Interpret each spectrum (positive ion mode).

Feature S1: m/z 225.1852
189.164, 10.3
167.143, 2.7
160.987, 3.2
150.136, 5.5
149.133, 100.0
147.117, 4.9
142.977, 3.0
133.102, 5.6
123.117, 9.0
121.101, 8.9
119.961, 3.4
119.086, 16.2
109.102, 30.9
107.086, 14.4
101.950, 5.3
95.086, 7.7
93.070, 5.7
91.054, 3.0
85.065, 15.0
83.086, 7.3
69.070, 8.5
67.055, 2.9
Ion formula C14H25O2+; adduct and structure open. (p = 1.00). Retention 5.0 min.
Assigned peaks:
69.070: C5H9+ (loss of C9H16O2)
83.086: C6H11+ (loss of C8H14O2)
85.065: C5H9O+ (loss of C9H16O)
93.070: C7H9+ (loss of C7H16O2)
95.086: C7H11+ (loss of C7H14O2)
107.086: C8H11+ (loss of C6H14O2)
109.102: C8H13+ (loss of C6H12O2)
119.086: C9H11+ (loss of C5H14O2)
121.101: C9H13+ (loss of C5H12O2)
123.117: C9H15+ (loss of C5H10O2)
147.117: C11H15+ (loss of C3H10O2)
149.133: C11H17+ (loss of C3H8O2)
189.164: C14H21+ (loss of 2 H2O)

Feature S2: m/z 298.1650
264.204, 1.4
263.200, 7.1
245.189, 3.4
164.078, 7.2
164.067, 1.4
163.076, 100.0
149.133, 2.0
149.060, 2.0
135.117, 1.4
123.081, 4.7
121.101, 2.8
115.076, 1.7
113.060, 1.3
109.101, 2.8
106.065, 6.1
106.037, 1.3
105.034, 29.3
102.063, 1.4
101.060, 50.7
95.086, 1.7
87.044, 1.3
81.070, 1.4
Likely formula C15H20O5 ([M+NH4]+, ion C15H24NO5+). (p = 0.96). Retention 5.0 min.
Assigned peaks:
101.060: C5H9O2+ (loss of C10H15NO3)
105.034: C7H5O+ (loss of C8H19NO4)
123.081: C8H11O+ (loss of C7H13NO4)
163.076: C10H11O2+ (loss of C5H13NO3)

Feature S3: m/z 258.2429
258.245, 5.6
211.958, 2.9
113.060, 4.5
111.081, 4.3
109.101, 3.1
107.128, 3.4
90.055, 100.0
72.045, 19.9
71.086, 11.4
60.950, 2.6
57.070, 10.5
Likely formula C15H31NO2 ([M+H]+, ion C15H32NO2+). (p = 0.96). Retention 5.0 min.
Assigned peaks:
57.070: C4H9+
71.086: C5H11+ (loss of C10H21NO2)
72.045: C3H6NO+ (loss of C12H26O)
90.055: C3H8NO2+ (loss of C12H24)
111.081: C7H11O+ (loss of C8H21NO)
113.060: C6H9O2+ (loss of C9H23N)
258.245: C15H32NO2+ precursor

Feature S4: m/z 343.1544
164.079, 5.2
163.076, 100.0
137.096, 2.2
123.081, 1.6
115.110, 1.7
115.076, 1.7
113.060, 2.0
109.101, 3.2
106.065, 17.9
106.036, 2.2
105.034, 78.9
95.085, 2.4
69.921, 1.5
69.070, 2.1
Ion formula C20H23O5+; adduct and structure open. (p = 1.00). Retention 5.0 min.
Assigned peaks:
105.034: C7H5O+
163.076: C10H11O2+ (loss of C10H12O3)

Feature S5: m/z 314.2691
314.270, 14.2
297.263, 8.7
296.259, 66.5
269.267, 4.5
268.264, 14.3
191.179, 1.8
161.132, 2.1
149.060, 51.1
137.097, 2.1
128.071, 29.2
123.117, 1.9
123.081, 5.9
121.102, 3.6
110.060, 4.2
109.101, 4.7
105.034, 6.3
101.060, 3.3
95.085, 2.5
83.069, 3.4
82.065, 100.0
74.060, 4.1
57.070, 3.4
Likely formula C18H35NO3 ([M+H]+, ion C18H36NO3+). (p = 0.88). Retention 5.1 min.
Assigned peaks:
74.060: C3H8NO+
82.065: C5H8N+
105.034: C7H5O+
109.101: C8H13+
110.060: C6H8NO+
123.081: C8H11O+ (loss of C10H25NO2)
128.071: C6H10NO2+ (loss of C12H26O)
268.264: C17H34NO+ (loss of CH2O2)
296.259: C18H34NO2+ (loss of H2O)
314.270: C18H36NO3+ precursor

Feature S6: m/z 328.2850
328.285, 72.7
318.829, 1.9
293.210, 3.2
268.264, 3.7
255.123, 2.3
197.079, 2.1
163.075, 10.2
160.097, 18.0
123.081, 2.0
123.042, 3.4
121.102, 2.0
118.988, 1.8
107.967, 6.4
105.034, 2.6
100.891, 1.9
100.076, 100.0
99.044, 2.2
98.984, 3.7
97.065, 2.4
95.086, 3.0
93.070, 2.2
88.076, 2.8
Ion formula C19H38NO3+; adduct and structure open. (p = 0.95). Retention 5.1 min.
Assigned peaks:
100.076: C5H10NO+
160.097: C7H14NO3+ (loss of C12H24)
328.285: C19H38NO3+ precursor

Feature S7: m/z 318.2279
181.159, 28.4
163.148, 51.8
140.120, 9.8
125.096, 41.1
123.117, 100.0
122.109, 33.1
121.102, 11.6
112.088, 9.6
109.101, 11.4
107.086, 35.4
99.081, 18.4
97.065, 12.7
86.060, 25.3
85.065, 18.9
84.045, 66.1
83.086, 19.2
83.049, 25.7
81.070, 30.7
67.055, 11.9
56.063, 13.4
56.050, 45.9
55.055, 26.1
Ion formula C16H32NO5+; adduct and structure open. (p = 0.96). Retention 5.1 min.
Assigned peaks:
55.055: C4H7+
67.055: C5H7+
81.070: C6H9+
83.049: C5H7O+
83.086: C6H11+
85.065: C5H9O+
97.065: C6H9O+
99.081: C6H11O+
107.086: C8H11+
109.101: C8H13+
121.102: C9H13+ (loss of C7H19NO5)
123.117: C9H15+ (loss of C7H17NO5)
125.096: C8H13O+ (loss of C8H19NO4)
163.148: C12H19+ (loss of C4H13NO5)
181.159: C12H21O+ (loss of C4H11NO4)

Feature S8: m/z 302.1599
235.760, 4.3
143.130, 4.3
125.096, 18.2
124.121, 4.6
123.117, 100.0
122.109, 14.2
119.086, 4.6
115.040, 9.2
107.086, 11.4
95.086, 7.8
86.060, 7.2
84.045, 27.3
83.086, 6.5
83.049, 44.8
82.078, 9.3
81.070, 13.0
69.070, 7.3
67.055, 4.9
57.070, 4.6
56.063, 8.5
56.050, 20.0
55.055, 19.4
Ion formula C14H24NO6+; adduct and structure open. (p = 0.96). Retention 5.1 min.
Assigned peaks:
55.055: C4H7+
56.050: C3H6N+
57.070: C4H9+
67.055: C5H7+
69.070: C5H9+
81.070: C6H9+
83.049: C5H7O+
83.086: C6H11+
84.045: C4H6NO+
86.060: C4H8NO+
95.086: C7H11+
107.086: C8H11+ (loss of C6H13NO6)
115.040: C5H7O3+ (loss of C9H17NO3)
119.086: C9H11+ (loss of C5H13NO6)
123.117: C9H15+ (loss of C5H9NO6)
125.096: C8H13O+ (loss of C6H11NO5)

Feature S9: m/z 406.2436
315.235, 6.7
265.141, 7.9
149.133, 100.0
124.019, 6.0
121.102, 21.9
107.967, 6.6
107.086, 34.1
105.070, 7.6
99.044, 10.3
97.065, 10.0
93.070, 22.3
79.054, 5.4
Likely formula C19H32O8 ([M+NH4]+, ion C19H36NO8+). (p = 0.91). Retention 5.2 min.
Assigned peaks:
79.054: C6H7+
93.070: C7H9+
97.065: C6H9O+
99.044: C5H7O2+
105.070: C8H9+
107.086: C8H11+
121.102: C9H13+
149.133: C11H17+

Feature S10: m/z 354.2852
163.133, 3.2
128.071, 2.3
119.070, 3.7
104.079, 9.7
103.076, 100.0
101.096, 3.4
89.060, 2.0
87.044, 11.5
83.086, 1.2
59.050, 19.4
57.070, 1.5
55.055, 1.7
Likely formula C17H36O6 ([M+NH4]+, ion C17H40NO6+). Likely class: Organooxygen compounds. (p = 0.94). Retention 5.3 min.
Assigned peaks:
59.050: C3H7O+
87.044: C4H7O2+
103.076: C5H11O2+
Candidates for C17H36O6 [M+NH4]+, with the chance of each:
CCCCOCCOCCOCOCCOCCOCCCC: 0.42
other: 0.58

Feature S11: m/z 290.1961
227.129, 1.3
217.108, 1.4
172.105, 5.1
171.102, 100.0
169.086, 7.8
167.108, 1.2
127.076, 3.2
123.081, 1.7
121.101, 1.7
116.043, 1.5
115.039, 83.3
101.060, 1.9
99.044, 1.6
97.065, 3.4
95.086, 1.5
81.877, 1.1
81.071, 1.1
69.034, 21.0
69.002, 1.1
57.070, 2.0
Likely formula C14H24O5 ([M+NH4]+, ion C14H28NO5+). (p = 0.98). Retention 5.3 min.
Assigned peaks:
69.034: C4H5O+
115.039: C5H7O3+ (loss of C9H21NO2)
171.102: C9H15O3+ (loss of C5H13NO2)

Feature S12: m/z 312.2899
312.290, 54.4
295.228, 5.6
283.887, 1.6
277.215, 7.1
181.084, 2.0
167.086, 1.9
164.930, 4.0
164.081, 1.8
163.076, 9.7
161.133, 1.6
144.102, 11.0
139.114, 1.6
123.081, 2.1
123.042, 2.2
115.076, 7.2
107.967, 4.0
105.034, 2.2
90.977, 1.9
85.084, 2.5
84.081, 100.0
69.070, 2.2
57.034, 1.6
Likely formula C19H37NO2 ([M+H]+, ion C19H38NO2+). (p = 0.91). Retention 5.4 min.
Assigned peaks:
84.081: C5H10N+
115.076: C6H11O2+ (loss of C13H27N)
144.102: C7H14NO2+ (loss of C12H24)
312.290: C19H38NO2+ precursor
Candidates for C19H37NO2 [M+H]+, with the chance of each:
CCCCCCCCCCCCOC(=O)CCN1CCCC1 (in silico): 0.13
other: 0.87

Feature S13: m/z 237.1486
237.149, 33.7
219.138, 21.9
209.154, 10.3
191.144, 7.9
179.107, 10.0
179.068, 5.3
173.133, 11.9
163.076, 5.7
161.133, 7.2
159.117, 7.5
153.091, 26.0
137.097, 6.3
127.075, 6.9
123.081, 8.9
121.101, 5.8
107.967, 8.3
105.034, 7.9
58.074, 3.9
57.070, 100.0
Ion formula C14H21O3+; adduct and structure open. (p = 1.00). Retention 5.4 min.
Assigned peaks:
57.070: C4H9+ (loss of C10H12O3)
105.034: C7H5O+ (loss of C7H16O2)
121.101: C9H13+ (loss of C5H8O3)
123.081: C8H11O+ (loss of C6H10O2)
127.075: C7H11O2+ (loss of C7H10O)
137.097: C9H13O+ (loss of C5H8O2)
153.091: C9H13O2+ (loss of C5H8O)
159.117: C12H15+ (loss of C2H6O3)
161.133: C12H17+ (loss of C2H4O3)
163.076: C10H11O2+ (loss of C4H10O)
173.133: C13H17+ (loss of CH2O2 + H2O)
179.107: C11H15O2+ (loss of C3H6O)
191.144: C13H19O+ (loss of CH2O2)
209.154: C13H21O2+ (loss of CO)
219.138: C14H19O2+ (loss of H2O)
237.149: C14H21O3+ precursor

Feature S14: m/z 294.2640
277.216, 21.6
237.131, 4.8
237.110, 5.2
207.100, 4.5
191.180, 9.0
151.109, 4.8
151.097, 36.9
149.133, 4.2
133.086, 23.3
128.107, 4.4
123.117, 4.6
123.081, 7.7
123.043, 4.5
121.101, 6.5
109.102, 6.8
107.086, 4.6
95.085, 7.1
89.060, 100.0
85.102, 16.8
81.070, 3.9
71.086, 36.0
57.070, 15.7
Likely formula C15H32O4 ([M+NH4]+, ion C15H36NO4+). Likely class: Organooxygen compounds. (p = 0.93). Retention 5.4 min.
Assigned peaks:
57.070: C4H9+
71.086: C5H11+
85.102: C6H13+
95.085: C7H11+ (loss of C8H25NO4)
107.086: C8H11+ (loss of C7H25NO4)
109.102: C8H13+ (loss of C7H23NO4)
121.101: C9H13+ (loss of C6H23NO4)
123.081: C8H11O+ (loss of C7H25NO3)
123.117: C9H15+ (loss of C6H21NO4)
149.133: C11H17+ (loss of C4H19NO4)
151.097: C6H15O4+ (loss of C9H21N)
191.180: C14H23+ (loss of CH13NO4)
Candidates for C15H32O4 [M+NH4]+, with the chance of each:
2-[2-(2-nonoxyethoxy)ethoxy]ethanol, CCCCCCCCCOCCOCCOCCO: 0.52
2-[2-[2-(7-methyloctoxy)ethoxy]ethoxy]ethanol, CC(C)CCCCCCOCCOCCOCCO: 0.03
other: 0.45

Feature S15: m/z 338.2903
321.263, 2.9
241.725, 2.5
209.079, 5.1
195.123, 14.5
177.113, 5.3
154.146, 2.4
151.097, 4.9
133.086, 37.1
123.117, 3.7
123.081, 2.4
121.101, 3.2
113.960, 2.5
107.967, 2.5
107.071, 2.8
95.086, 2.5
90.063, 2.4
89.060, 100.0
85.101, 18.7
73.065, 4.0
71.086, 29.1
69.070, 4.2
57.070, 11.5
Likely formula C17H36O5 ([M+NH4]+, ion C17H40NO5+). Likely class: Organooxygen compounds. (p = 0.97). Retention 5.4 min.
Assigned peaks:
57.070: C4H9+
69.070: C5H9+
71.086: C5H11+
73.065: C4H9O+
85.101: C6H13+
151.097: C6H15O4+ (loss of C11H25NO)
195.123: C8H19O5+ (loss of C9H21N)
Candidates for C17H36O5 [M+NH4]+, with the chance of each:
2-[2-[2-(2-nonoxyethoxy)ethoxy]ethoxy]ethanol, CCCCCCCCCOCCOCCOCCOCCO: 0.29
2-[2-[2-[2-(7-methyloctoxy)ethoxy]ethoxy]ethoxy]ethanol, CC(C)CCCCCCOCCOCCOCCOCCO: 0.18
2-[2-[2-[2-(6-methyloctoxy)ethoxy]ethoxy]ethoxy]ethanol, CCC(C)CCCCCOCCOCCOCCOCCO: 0.09
other: 0.44

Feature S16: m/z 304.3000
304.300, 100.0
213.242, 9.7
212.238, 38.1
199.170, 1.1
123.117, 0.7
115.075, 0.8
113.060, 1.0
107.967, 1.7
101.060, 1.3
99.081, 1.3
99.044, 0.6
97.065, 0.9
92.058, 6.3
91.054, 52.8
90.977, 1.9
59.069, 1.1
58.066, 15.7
Benzododecinium, CCCCCCCCCCCC[N+](C)(C)Cc1ccccc1 or a close isomer (C21H38N, [M]+). Likely class: Benzene and substituted derivatives. (p = 0.94). Retention 5.4 min.
Assigned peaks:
58.066: C3H8N+
91.054: C7H7+
212.238: C14H30N+ (loss of C7H8)
304.300: C21H38N+ precursor
Candidates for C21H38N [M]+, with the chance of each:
Benzododecinium, CCCCCCCCCCCC[N+](C)(C)Cc1ccccc1: 0.94
other: 0.06

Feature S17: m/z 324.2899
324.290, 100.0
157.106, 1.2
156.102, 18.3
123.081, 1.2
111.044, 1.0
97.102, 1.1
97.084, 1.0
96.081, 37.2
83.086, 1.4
Ion formula C20H38NO2+; adduct and structure open. (p = 0.99). Retention 5.4 min.
Assigned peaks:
96.081: C6H10N+
156.102: C8H14NO2+ (loss of C12H24)
324.290: C20H38NO2+ precursor

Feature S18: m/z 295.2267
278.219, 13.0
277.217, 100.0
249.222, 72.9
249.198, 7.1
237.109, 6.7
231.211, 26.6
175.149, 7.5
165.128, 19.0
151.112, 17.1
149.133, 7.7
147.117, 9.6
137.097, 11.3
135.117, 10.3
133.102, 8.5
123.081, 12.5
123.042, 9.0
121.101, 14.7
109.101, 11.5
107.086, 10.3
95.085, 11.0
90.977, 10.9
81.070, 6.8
Likely formula C18H30O3 ([M+H]+, ion C18H31O3+). (p = 0.86). Retention 5.5 min.
Assigned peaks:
81.070: C6H9+
95.085: C7H11+
107.086: C8H11+ (loss of C10H20O3)
109.101: C8H13+ (loss of C10H18O3)
121.101: C9H13+ (loss of C9H18O3)
123.081: C8H11O+ (loss of C10H20O2)
133.102: C10H13+ (loss of C8H18O3)
135.117: C10H15+ (loss of C8H16O3)
137.097: C9H13O+ (loss of C9H18O2)
147.117: C11H15+ (loss of C7H16O3)
149.133: C11H17+ (loss of C7H14O3)
151.112: C10H15O+ (loss of C8H16O2)
165.128: C11H17O+ (loss of C7H14O2)
175.149: C13H19+ (loss of C5H12O3)
231.211: C17H27+ (loss of CH2O2 + H2O)
249.222: C17H29O+ (loss of CH2O2)
277.217: C18H29O2+ (loss of H2O)
Candidates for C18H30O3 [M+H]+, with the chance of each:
13-(3-oxocyclopenten-1-yl)tridecanoic acid, O=C(O)CCCCCCCCCCCCC1=CC(=O)CC1: 0.08
CCCCCC1=C(CCCCCCCC(=O)O)CCC1=O (in silico): 0.04
8-((1R,5S)-2-oxo-5-pentylcyclopent-3-en-1-yl)octanoic acid, CCCCCC1C=CC(=O)C1CCCCCCCC(=O)O: 0.04
other: 0.84

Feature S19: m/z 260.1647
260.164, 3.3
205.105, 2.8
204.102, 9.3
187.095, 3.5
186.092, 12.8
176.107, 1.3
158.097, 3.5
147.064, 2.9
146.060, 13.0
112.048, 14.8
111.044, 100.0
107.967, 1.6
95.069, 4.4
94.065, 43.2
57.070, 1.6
Likely formula C16H21NO2 ([M+H]+, ion C16H22NO2+). Likely class: Benzene and substituted derivatives. (p = 0.87). Retention 5.5 min.
Assigned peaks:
94.065: C6H8N+ (loss of C10H14O2)
111.044: C6H7O2+ (loss of C10H15N)
146.060: C9H8NO+ (loss of C7H14O)
186.092: C12H12NO+ (loss of C4H10O)
204.102: C12H14NO2+ (loss of C4H8)
260.164: C16H22NO2+ precursor

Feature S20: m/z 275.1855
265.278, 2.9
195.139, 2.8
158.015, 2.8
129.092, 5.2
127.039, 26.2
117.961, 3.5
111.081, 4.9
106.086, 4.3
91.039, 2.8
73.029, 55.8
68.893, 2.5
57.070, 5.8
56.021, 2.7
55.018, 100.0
Ion formula probably C14H27O5+. Another ion of the same compound would help confirm this. (p = 0.69). Retention 5.6 min.
Assigned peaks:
55.018: C3H3O+
57.070: C4H9+
73.029: C3H5O2+
111.081: C7H11O+ (loss of C7H16O4)
127.039: C6H7O3+ (loss of C8H20O2)
129.092: C7H13O2+ (loss of C7H14O3)

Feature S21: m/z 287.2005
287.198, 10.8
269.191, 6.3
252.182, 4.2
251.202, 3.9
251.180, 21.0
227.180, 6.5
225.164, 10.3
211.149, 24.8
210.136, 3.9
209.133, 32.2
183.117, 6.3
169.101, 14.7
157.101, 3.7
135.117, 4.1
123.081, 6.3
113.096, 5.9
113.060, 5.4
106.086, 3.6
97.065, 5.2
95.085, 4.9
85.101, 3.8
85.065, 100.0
Ion formula C19H27O2+; adduct and structure open. (p = 0.99). Retention 5.6 min.
Assigned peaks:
85.065: C5H9O+
95.085: C7H11+ (loss of C12H16O2)
97.065: C6H9O+ (loss of C13H18O)
113.060: C6H9O2+ (loss of C13H18)
113.096: C7H13O+ (loss of C12H14O)
123.081: C8H11O+ (loss of C11H16O)
135.117: C10H15+ (loss of C9H12O2)
169.101: C13H13+ (loss of C6H14O2)
183.117: C14H15+ (loss of C5H12O2)
209.133: C16H17+ (loss of C3H10O2)
211.149: C16H19+ (loss of C3H8O2)
225.164: C17H21+ (loss of C2H6O2)
227.180: C17H23+ (loss of C2H4O2)
251.180: C19H23+ (loss of 2 H2O)
269.191: C19H25O+ (loss of H2O)

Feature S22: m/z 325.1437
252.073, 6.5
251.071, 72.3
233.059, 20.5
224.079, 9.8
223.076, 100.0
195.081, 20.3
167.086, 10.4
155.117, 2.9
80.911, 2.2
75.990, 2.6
Ion formula C20H21O4+; adduct and structure open. (p = 1.00). Retention 5.7 min.
Assigned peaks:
167.086: C13H11+ (loss of C7H10O4)
195.081: C14H11O+ (loss of C6H10O3)
223.076: C15H11O2+ (loss of C5H10O2)
251.071: C16H11O3+ (loss of C4H10O)

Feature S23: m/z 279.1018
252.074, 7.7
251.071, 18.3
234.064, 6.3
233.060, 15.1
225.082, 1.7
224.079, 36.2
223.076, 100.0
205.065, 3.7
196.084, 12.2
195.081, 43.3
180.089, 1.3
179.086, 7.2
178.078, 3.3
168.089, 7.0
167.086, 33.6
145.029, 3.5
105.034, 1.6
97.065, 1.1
Likely formula C18H14O3 ([M+H]+, ion C18H15O3+). (p = 0.97). Retention 5.7 min.
Assigned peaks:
167.086: C13H11+ (loss of C5H4O3)
179.086: C14H11+ (loss of C4H4O3)
195.081: C14H11O+ (loss of C4H4O2)
223.076: C15H11O2+ (loss of C3H4O)
233.060: C16H9O2+ (loss of C2H6O)
251.071: C16H11O3+ (loss of C2H4)
Candidates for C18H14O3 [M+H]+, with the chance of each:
2-ethoxy-3-phenylnaphthalene-1,4-dione, CCOC1=C(c2ccccc2)C(=O)c2ccccc2C1=O: 0.34
2-ethoxy-6-phenylnaphthalene-1,4-dione, CCOC1=CC(=O)c2cc(-c3ccccc3)ccc2C1=O: 0.12
2-(4-ethoxyphenyl)naphthalene-1,4-dione, CCOc1ccc(C2=CC(=O)c3ccccc3C2=O)cc1: 0.05
2-ethoxy-5-phenylnaphthalene-1,4-dione, CCOC1=CC(=O)c2c(cccc2-c2ccccc2)C1=O: 0.03
other: 0.46

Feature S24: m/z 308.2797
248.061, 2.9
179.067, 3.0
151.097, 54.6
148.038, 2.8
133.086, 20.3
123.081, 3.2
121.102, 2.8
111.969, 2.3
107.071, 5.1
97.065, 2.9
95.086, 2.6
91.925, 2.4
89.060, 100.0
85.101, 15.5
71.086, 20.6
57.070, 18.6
Likely formula C16H34O4 ([M+NH4]+, ion C16H38NO4+). Likely class: Organooxygen compounds. (p = 0.95). Retention 5.8 min.
Assigned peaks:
57.070: C4H9+
71.086: C5H11+
85.101: C6H13+
107.071: C4H11O3+
151.097: C6H15O4+ (loss of C10H23N)
Candidates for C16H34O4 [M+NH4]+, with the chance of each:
2-[2-(2-decoxyethoxy)ethoxy]ethanol, CCCCCCCCCCOCCOCCOCCO: 0.49
2-[2-[2-(8-methylnonoxy)ethoxy]ethoxy]ethanol, CC(C)CCCCCCCOCCOCCOCCO: 0.14
2-[2-[2-(3-methylnonoxy)ethoxy]ethoxy]ethanol, CCCCCCC(C)CCOCCOCCOCCO: 0.06
2-[2-[2-(7-methylnonoxy)ethoxy]ethoxy]ethanol, CCC(C)CCCCCCOCCOCCOCCO: 0.04
other: 0.27

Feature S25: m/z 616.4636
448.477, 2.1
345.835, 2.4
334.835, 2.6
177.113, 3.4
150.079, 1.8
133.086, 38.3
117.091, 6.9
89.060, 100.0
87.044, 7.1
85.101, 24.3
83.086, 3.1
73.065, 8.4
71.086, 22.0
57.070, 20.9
Likely formula C30H62O11 ([M+NH4]+, ion C30H66NO11+). (p = 0.98). Retention 5.8 min.
Assigned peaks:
57.070: C4H9+
71.086: C5H11+
73.065: C4H9O+
85.101: C6H13+
87.044: C4H7O2+
89.060: C4H9O2+
117.091: C6H13O2+
133.086: C6H13O3+
Candidates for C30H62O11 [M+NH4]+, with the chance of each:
CCCCCCCCCCOCCOCCOCCOCCOCCOCCOCCOCCOCCOCCO: 0.46
other: 0.54

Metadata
Sample origin: Homo sapiens
Instrument: Q Exactive
Study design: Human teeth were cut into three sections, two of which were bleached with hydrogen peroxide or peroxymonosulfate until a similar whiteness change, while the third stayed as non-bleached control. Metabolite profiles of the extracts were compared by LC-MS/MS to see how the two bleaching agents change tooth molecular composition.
Material: tooth crown (enamel and dentin)
Treatment: no bleaching (control)
Method: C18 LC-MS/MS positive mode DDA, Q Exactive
Dataset: phase 3 300 human teeth samples
Keywords: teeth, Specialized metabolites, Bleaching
